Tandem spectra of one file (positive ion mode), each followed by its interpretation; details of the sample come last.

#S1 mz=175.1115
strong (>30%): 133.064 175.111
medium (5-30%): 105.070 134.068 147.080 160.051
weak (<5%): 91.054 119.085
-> Composition C12H15O+; not identified further. Possibly formed in the source. Confidence 0.99. Observed at 303 s.
Peak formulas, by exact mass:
- 175.111 C12H15O+ (precursor)
- 147.080 C10H11O+ loss of C2H4
- 133.064 C9H9O+ loss of C3H6
- 105.070 C8H9+ loss of C4H6O

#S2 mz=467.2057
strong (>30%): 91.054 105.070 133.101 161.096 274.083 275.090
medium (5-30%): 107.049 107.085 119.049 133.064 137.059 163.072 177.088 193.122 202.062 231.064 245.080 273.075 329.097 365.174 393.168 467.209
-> Best ion formula, uncertain: C27H31O7+. This ion alone may not settle the call. Confidence 0.73. Observed at 303 s.
Peak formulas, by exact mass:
- 467.209 C27H31O7+ (precursor)
- 393.168 C24H25O5+ loss of C3H6O2
- 365.174 C23H25O4+
- 275.090 C15H15O5+
- 274.083 C15H14O5+•
- 273.075 C15H13O5+
- 245.080 C14H13O4+
- 231.064 C13H11O4+
- 202.062 C12H10O3+•
- 193.122 C12H17O2+
- 161.096 C11H13O+
- 137.059 C8H9O2+
- 133.101 C10H13+
- 133.064 C9H9O+
- 119.049 C8H7O+
- 107.085 C8H11+
- 107.049 C7H7O+
- 105.070 C8H9+
- 91.054 C7H7+

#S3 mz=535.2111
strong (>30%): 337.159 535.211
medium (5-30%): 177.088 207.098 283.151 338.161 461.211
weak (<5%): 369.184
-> No annotation. Observed at 303 s.

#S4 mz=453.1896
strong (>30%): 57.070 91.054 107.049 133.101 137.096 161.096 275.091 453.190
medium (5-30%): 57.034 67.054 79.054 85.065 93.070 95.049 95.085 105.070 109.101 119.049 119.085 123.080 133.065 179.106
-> Composition C26H29O7+; not identified further. Confidence 0.99. Observed at 303 s.
Peak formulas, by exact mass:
- 453.190 C26H29O7+ (precursor)
- 275.091 C15H15O5+
- 179.106 C11H15O2+
- 161.096 C11H13O+
- 137.096 C9H13O+
- 133.101 C10H13+
- 133.065 C9H9O+
- 123.080 C8H11O+
- 119.085 C9H11+
- 119.049 C8H7O+
- 109.101 C8H13+
- 107.049 C7H7O+
- 105.070 C8H9+
- 95.085 C7H11+
- 95.049 C6H7O+
- 93.070 C7H9+
- 91.054 C7H7+
- 85.065 C5H9O+
- 79.054 C6H7+
- 67.054 C5H7+
- 57.070 C4H9+
- 57.034 C3H5O+

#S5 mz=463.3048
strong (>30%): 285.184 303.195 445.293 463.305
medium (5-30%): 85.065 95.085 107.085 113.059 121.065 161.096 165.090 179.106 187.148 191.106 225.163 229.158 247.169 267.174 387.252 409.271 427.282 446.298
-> Composition C27H43O6+; not identified further. Class: Steroids and steroid derivatives. Confidence 1.00. Observed at 304 s.
Peak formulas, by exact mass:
- 463.305 C27H43O6+ (precursor)
- 445.293 C27H41O5+ loss of H2O
- 427.282 C27H39O4+ loss of 2 H2O
- 409.271 C27H37O3+ loss of 3 H2O
- 387.252 C24H35O4+ loss of C3H8O2
- 303.195 C19H27O3+
- 285.184 C19H25O2+
- 247.169 C16H23O2+
- 229.158 C16H21O+
- 225.163 C17H21+
- 191.106 C12H15O2+
- 187.148 C14H19+
- 179.106 C11H15O2+
- 165.090 C10H13O2+
- 161.096 C11H13O+
- 121.065 C8H9O+
- 113.059 C6H9O2+
- 107.085 C8H11+
- 95.085 C7H11+
- 85.065 C5H9O+

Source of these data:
Organism: Alternaria
Mass spectrometer: Q Exactive
Method: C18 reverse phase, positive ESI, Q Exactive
Time: 3 weeks
Extract: ethyl acetate
Material: fungal culture extract
Data set: Chemical and Genetic Fungal Diversity
Accession: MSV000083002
